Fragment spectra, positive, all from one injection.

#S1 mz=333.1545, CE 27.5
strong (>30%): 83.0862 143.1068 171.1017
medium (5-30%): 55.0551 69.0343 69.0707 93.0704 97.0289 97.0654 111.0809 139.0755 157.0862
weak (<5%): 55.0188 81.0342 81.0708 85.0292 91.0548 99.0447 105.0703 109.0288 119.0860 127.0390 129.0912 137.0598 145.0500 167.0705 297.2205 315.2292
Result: Composition C15H25O8+; not identified further. (p = 0.97).

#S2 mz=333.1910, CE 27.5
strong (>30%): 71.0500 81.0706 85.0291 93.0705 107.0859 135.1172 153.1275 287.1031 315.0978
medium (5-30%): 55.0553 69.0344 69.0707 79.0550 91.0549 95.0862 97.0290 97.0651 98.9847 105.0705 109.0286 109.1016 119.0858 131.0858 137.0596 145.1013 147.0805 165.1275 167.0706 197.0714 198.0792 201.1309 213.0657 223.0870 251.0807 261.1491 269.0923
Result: C16H29O7+; most likely C16H28O7 as [M+H]+. No structure assigned. (p = 0.93).

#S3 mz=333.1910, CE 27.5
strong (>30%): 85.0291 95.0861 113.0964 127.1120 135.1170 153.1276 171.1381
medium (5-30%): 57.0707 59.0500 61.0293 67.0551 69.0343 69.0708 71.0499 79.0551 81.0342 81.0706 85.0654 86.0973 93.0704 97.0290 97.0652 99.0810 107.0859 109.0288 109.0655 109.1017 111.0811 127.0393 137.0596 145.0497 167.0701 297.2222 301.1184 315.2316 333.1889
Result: Composition C16H29O7+; not identified further. (p = 1.00).

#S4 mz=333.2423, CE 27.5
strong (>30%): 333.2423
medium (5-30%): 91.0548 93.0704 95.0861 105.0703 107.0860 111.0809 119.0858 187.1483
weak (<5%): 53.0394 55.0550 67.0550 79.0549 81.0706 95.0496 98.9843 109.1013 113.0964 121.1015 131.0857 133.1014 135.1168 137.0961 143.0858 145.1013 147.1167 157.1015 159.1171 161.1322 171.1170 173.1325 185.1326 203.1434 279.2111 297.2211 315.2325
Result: Composition C21H33O3+; not identified further. (p = 1.00).

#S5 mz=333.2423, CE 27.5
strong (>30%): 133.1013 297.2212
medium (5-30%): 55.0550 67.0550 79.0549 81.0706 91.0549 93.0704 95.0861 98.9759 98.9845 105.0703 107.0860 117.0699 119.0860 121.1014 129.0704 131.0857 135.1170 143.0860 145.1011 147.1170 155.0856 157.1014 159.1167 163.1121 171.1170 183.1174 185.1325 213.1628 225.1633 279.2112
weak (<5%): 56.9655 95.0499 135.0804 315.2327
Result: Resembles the [M+H-H2O]+ spectrum of cholic acid (CC(CCC(=O)O)C1CCC2C3C(O)CC4CC(O)CCC4(C)C3CC(O)C12C, m/z 391.2843); the precursor differs by -C3H6O. (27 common, 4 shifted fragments) Ion formula C21H33O3+. Treat the relationship as a lead only.

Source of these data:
Study organism: Melia azedarach
Acquired on: Q Exactive
Study: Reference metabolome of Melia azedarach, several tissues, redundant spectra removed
